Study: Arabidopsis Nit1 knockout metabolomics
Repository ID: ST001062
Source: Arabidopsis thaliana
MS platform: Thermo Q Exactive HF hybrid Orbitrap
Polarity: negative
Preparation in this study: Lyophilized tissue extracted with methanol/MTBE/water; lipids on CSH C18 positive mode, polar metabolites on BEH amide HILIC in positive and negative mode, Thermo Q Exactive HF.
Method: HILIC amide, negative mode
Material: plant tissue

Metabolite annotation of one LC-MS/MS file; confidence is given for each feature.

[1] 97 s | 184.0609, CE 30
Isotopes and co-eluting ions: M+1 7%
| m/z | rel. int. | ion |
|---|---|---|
| 59.0125 | 305 | C2H3O2- |
| 61.9871 | 130 |  |
| 71.0127 | 104 | C3H3O2- |
| 82.9529 | 129 |  |
| 88.0155 | 12 |  |
| 112.0392 | 542 | C5H6NO2- loss of C3H4O2 |
| 116.9197 | 24 |  |
| 122.0599 | 32 | C7H8NO- loss of CH2O3 |
| 124.0393 | 505 | C6H6NO2- loss of C2H4O2 |
| 140.0707 | 291 | C7H10NO2- loss of CO2 |
| 146.8667 | 16 |  |
| 158.8394 | 15 |  |
| 161.9370 | 15 |  |
| 166.0500 | 22 | C8H8NO3- loss of H2O |
| 184.0610 | 999 | C8H10NO4- precursor |
Ion formula C8H10NO4-; adduct and structure open. Confidence 1.00.

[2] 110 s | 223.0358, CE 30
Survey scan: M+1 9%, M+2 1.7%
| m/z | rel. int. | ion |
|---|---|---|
| 52.0181 | 20 |  |
| 80.0129 | 179 | C4H2NO- |
| 108.0079 | 66 |  |
| 136.0030 | 999 |  |
| 166.0140 | 36 |  |
| 176.8369 | 49 |  |
| 208.0379 | 48 |  |
| 223.0365 | 359 | C9H7N2O5- precursor |
Best ion formula, uncertain: C9H7N2O5-. Confidence 0.55.

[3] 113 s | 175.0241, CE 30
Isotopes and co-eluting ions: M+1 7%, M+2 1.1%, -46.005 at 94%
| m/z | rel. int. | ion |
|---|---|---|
| 59.0125 | 212 | C2H3O2- |
| 71.0126 | 311 | C3H3O2- |
| 72.9918 | 31 | C2HO3- |
| 85.0280 | 28 | C4H5O2- loss of C2H2O4 |
| 87.0076 | 400 | C3H3O3- loss of C3H4O3 |
| 115.0026 | 999 | C4H3O4- loss of C2H4O2 |
| 175.0241 | 419 | C6H7O6- precursor |
C6H8O6, seen as [M-H]-. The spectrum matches Ascorbic acid, O=C1OC(C(O)CO)C(O)=C1O (MSI level 2). The isomer OCC(O)c1oc(O)c(O)c1O fits about as well. Belongs to Organoheterocyclic compounds > Dihydrofurans.

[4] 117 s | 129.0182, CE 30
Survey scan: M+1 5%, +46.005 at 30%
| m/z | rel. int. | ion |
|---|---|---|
| 55.0176 | 999 | C3H3O- loss of C2H2O3 |
| 57.0332 | 246 | C3H5O- loss of C2O3 |
| 67.0177 | 273 | C4H3O- loss of CH2O3 |
| 120.9160 | 65 |  |
| 129.0185 | 102 | C5H5O4- precursor |
Ion formula C5H5O4-; adduct and structure open. Confidence 0.99.

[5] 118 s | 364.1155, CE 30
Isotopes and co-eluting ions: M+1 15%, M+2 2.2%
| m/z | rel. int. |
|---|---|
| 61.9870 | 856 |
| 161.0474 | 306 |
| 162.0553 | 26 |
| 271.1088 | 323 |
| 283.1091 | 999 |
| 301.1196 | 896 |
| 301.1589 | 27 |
Unassigned.

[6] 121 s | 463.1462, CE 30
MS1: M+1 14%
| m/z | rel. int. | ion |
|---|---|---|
| 59.0125 | 999 | C2H3O2- |
| 61.9871 | 814 |  |
| 71.0125 | 559 | C3H3O2- |
| 87.0077 | 128 | C3H3O3- |
| 89.0232 | 828 | C3H5O3- |
| 101.0231 | 473 | C4H5O3- |
| 113.0233 | 282 | C5H5O3- |
| 117.8758 | 48 |  |
| 119.0339 | 380 | C4H7O4- |
| 153.0544 | 563 | C8H9O3- |
| 161.0456 | 63 | C6H9O5- |
| 179.0558 | 347 | C6H11O6- |
| 287.9030 | 57 |  |
Ion formula C19H27O13-; adduct and structure open. Confidence 0.99.

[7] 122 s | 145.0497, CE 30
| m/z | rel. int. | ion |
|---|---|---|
| 83.0491 | 999 | C5H7O- loss of CH2O3 |
| 101.0596 | 982 | C5H9O2- loss of CO2 |
| 115.9195 | 398 |  |
| 145.0494 | 388 | C6H9O4- precursor |
Ion formula C6H9O4-; adduct and structure open. Class: Fatty Acyls. Confidence 1.00.

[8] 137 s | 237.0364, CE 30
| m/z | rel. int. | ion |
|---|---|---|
| 61.9870 | 999 |  |
| 84.0080 | 67 | C3H2NO2- |
| 87.0075 | 362 | C3H3O3- |
| 100.9325 | 104 |  |
| 115.9196 | 228 |  |
| 116.9275 | 32 |  |
| 144.9224 | 92 |  |
| 147.0290 | 31 |  |
| 174.0401 | 33 |  |
Ion formula C6H9N2O8-; adduct and structure open. Class: Organooxygen compounds. Confidence 0.96.

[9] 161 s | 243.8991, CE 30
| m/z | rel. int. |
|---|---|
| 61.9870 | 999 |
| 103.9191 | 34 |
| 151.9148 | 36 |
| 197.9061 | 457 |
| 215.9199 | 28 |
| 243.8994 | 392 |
No annotation.

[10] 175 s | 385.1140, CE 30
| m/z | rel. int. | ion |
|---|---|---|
| 59.0126 | 50 | C2H3O2- |
| 71.0126 | 29 |  |
| 89.0232 | 26 |  |
| 164.0471 | 46 |  |
| 190.0266 | 230 |  |
| 205.0502 | 999 | C11H9O4- |
| 223.0609 | 129 | C11H11O5- |
| 247.0613 | 46 | C13H11O5- |
| 265.0718 | 25 |  |
| 385.1146 | 41 | C17H21O10- precursor |
C17H21O10-; most likely C17H22O10 as [M-H]-. No structure assigned. Class: Cinnamic acids and derivatives. Confidence 1.00.
Candidates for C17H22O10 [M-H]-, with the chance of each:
- Sinapoylhexoside, COc1cc(C=CC(=O)OC2OC(CO)C(O)C(O)C2O)cc(OC)c1O: 22%
- COc1cc(C=CC(=O)OC2C(O)OC(CO)C(O)C2O)cc(OC)c1O (in silico): 12%
- COc1cc(C=CC(=O)OC2C(O)C(O)OC(CO)C2O)cc(OC)c1O: 4%
- COc1cc(C=CC(=O)OCC2OC(O)C(O)C(O)C2O)cc(OC)c1O: 3%
- none of these: 59%

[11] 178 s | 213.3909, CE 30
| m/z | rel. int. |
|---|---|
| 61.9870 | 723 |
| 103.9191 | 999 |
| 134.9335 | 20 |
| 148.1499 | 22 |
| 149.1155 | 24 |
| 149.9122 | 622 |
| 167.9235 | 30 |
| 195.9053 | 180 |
No annotation.

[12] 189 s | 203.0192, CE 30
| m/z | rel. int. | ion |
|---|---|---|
| 57.0334 | 65 | C3H5O- |
| 59.0126 | 180 | C2H3O2- |
| 71.0126 | 220 | C3H3O2- |
| 85.0283 | 671 | C4H5O2- |
| 87.0075 | 420 | C3H3O3- |
| 115.0026 | 999 | C4H3O4- loss of C3H4O3 |
| 129.0184 | 102 | C5H5O4- loss of C2H2O3 |
| 157.0134 | 670 | C6H5O5- loss of CH2O2 |
| 175.0242 | 539 | C6H7O6- loss of CO |
| 203.0195 | 184 | C7H7O7- precursor |
Ion formula C7H7O7-; adduct and structure open. Confidence 0.99.

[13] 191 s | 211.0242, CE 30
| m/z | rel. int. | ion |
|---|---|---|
| 108.0206 | 38 |  |
| 109.0284 | 40 |  |
| 122.0362 | 46 |  |
| 123.0441 | 524 | C7H7O2- loss of C2O4 |
| 137.0234 | 37 |  |
| 167.0342 | 999 | C8H7O4- loss of CO2 |
| 211.0246 | 174 | C9H7O6- precursor |
C9H7O6-; most likely C9H8O6 as [M-H]-. No structure assigned. Class: Benzene and substituted derivatives. Confidence 0.98.
Candidates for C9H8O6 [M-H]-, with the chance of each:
- 4-(carboxymethyl)-2,5-dihydroxybenzoic acid, O=C(O)Cc1cc(O)c(C(=O)O)cc1O: 35%
- O=C(O)C(C(=O)O)c1ccc(O)c(O)c1 (in silico): 6%
- 2-(carboxymethyl)-4,5-dihydroxybenzoic acid, O=C(O)Cc1cc(O)c(O)cc1C(=O)O: 5%
- none of these: 54%

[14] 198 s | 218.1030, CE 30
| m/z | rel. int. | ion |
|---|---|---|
| 71.0126 | 92 | C3H3O2- |
| 71.0489 | 40 | C4H7O- from *C(C)(C)CO |
| 88.0392 | 999 | C3H6NO2- |
| 146.0813 | 509 | C6H12NO3- from *NC(=O)C(O)C(C)(C)CO |
| 218.1031 | 440 | C9H16NO5- precursor |
C9H17NO5, seen as [M-H]-; assigned to pantothenic acid, CC(C)(CO)C(O)C(=O)NCCC(=O)O. Class: Organooxygen compounds. Confidence 0.97.
Candidates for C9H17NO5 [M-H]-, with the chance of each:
- pantothenic acid, CC(C)(CO)C(O)C(=O)NCCC(=O)O: 97%
- none of these: 3%

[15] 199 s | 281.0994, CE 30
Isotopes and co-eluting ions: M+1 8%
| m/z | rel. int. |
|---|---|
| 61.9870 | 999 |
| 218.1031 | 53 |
Ion formula C9H17N2O8-; adduct and structure open. Confidence 0.96.

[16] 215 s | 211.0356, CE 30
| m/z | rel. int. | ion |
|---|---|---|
| 79.0290 | 49 | C4H3N2- |
| 96.9591 | 68 |  |
| 123.0446 | 51 | C7H7O2- loss of CN2O3 |
| 124.0028 | 78 |  |
| 151.0140 | 999 |  |
| 167.0344 | 87 |  |
| 184.0247 | 32 |  |
| 193.0129 | 95 |  |
| 211.0364 | 466 | C8H7N2O5- precursor |
Ion formula C8H7N2O5-; adduct and structure open. Confidence 0.93.

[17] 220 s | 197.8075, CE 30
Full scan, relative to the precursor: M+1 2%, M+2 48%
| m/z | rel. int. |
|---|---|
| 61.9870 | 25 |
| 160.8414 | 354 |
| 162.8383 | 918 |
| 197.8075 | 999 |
Unassigned.

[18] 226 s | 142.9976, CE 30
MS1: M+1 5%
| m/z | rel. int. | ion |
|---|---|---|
| 53.0019 | 132 | C3HO- loss of C2H2O4 |
| 71.0127 | 242 | C3H3O2- loss of C2O3 |
| 87.0072 | 51 | C3H3O3- loss of C2O2 |
| 96.9919 | 114 | C4HO3- loss of CH2O2 |
| 112.9868 | 163 | C4HO4- loss of CH2O |
| 124.9870 | 555 |  |
| 140.9820 | 94 |  |
| 142.9977 | 999 | C5H3O5- precursor |
Ion formula C5H3O5-; adduct and structure open. Confidence 0.91.

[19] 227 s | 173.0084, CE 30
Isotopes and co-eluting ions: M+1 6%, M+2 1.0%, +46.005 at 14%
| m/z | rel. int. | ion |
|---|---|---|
| 55.0176 | 55 | C3H3O- |
| 57.0332 | 40 | C3H5O- |
| 59.0126 | 37 | C2H3O2- acetate or sugar cross-ring ion |
| 71.0126 | 999 | C3H3O2- |
| 73.0282 | 36 | C3H5O2- loss of C3O4 |
| 83.0126 | 74 | C4H3O2- loss of C2H2O4 |
| 85.0283 | 40 | C4H5O2- loss of C2O4 |
| 99.0076 | 473 | C4H3O3- loss of C2H2O3 |
| 112.9870 | 161 | C4HO4- from *C1OC(=O)C(=O)C1=O |
| 124.9870 | 170 |  |
| 129.0185 | 28 | C5H5O4- loss of CO2 |
| 142.9976 | 691 | C5H3O5- loss of CH2O |
| 173.0084 | 340 | C6H5O6- precursor |
Neutral formula C6H6O6 ([M-H]-); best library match Dehydroascorbic acid, SMILES O=C1OC(C(O)CO)C(=O)C1=O. Class: Organoheterocyclic compounds / Lactones.

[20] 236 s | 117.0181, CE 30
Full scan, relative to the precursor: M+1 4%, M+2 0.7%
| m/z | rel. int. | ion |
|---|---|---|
| 73.0282 | 999 | C3H5O2- loss of CO2 |
| 99.0076 | 89 | C4H3O3- loss of H2O |
| 117.0183 | 217 | C4H5O4- precursor |
Ion formula C4H5O4-; adduct and structure open. Confidence 1.00.

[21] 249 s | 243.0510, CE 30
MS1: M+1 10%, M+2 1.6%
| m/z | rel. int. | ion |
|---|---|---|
| 57.0332 | 213 | C3H5O- |
| 59.0125 | 140 | C2H3O2- |
| 71.0126 | 35 |  |
| 73.0284 | 95 | C3H5O2- |
| 75.0077 | 63 | C2H3O3- |
| 85.0286 | 100 | C4H5O2- |
| 89.0232 | 820 | C3H5O3- |
| 97.0285 | 72 | C5H5O2- |
| 99.0079 | 41 | C4H3O3- |
| 111.0077 | 674 | C5H3O3- |
| 113.0234 | 497 | C5H5O3- |
| 125.0234 | 130 | C6H5O3- |
| 129.0182 | 42 | C5H5O4- |
| 131.0341 | 37 |  |
| 139.0027 | 999 |  |
| 151.0393 | 41 | C8H7O3- loss of C2H4O4 |
| 153.0185 | 462 | C7H5O4- loss of C3H6O3 |
| 171.0291 | 122 | C7H7O5- loss of C3H4O2 |
| 195.0295 | 96 | C9H7O5- loss of CH4O2 |
| 213.0397 | 73 | C9H9O6- loss of CH2O |
| 225.0403 | 74 | C10H9O6- loss of H2O |
| 243.0508 | 301 | C10H11O7- precursor |
C10H11O7-; most likely C10H12O7 as [M-H]-. No structure assigned. Confidence 0.97.

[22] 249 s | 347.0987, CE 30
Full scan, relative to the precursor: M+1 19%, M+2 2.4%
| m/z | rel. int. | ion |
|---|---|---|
| 57.0332 | 50 | C3H5O- |
| 59.0128 | 36 |  |
| 71.0127 | 359 | C3H3O2- |
| 73.0282 | 48 | C3H5O2- |
| 83.0127 | 110 | C4H3O2- |
| 85.0283 | 108 | C4H5O2- |
| 99.0077 | 438 | C4H3O3- |
| 101.0228 | 31 |  |
| 111.0077 | 236 | C5H3O3- |
| 112.9869 | 673 | C4HO4- |
| 115.0026 | 38 |  |
| 123.0080 | 123 |  |
| 129.0186 | 179 | C5H5O4- |
| 138.0312 | 589 |  |
| 139.0389 | 239 | C7H7O3- |
| 142.9976 | 999 | C5H3O5- |
| 145.0135 | 56 | C5H5O5- |
| 161.0442 | 170 | C6H9O5- |
| 173.0084 | 578 | C6H5O6- |
| 175.0240 | 43 | C6H7O6- |
| 181.0502 | 92 | C9H9O4- |
| 301.0935 | 419 |  |
Ion formula C14H19O10-; adduct and structure open. Class: Organooxygen compounds. Confidence 1.00.

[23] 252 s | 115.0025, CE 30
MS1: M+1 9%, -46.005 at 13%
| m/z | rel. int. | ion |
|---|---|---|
| 59.0127 | 693 | C2H3O2- loss of C2O2 |
| 71.0127 | 529 | C3H3O2- loss of CO2 |
| 87.0076 | 999 | C3H3O3- loss of CO |
| 115.0027 | 661 | C4H3O4- precursor |
Ion formula C4H3O4-; adduct and structure open. Confidence 1.00.

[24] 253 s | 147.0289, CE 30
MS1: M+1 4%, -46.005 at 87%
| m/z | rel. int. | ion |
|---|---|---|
| 50.0367 | 58 |  |
| 51.9347 | 59 |  |
| 57.0333 | 273 | C3H5O- loss of C2H2O4 |
| 59.0125 | 727 | C2H3O2- loss of C3H4O3 |
| 61.9871 | 318 |  |
| 71.0124 | 130 | C3H3O2- loss of C2H4O3 |
| 73.0285 | 72 | C3H5O2- loss of C2H2O3 |
| 75.0076 | 253 | C2H3O3- loss of C3H4O2 |
| 85.0283 | 999 | C4H5O2- loss of CH2O3 |
| 101.0232 | 420 | C4H5O3- loss of CH2O2 |
| 102.9476 | 66 |  |
| 103.0385 | 433 | C4H7O3- loss of CO2 |
| 147.0288 | 88 | C5H7O5- precursor |
Ion formula C5H7O5-; adduct and structure open. Confidence 1.00.

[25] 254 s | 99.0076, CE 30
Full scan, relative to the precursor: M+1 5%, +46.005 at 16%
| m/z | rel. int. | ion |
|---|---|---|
| 53.0021 | 36 |  |
| 71.0126 | 999 | C3H3O2- loss of CO |
| 99.0075 | 112 | C4H3O3- precursor |
Ion formula C4H3O3-; adduct and structure open. Confidence 1.00.
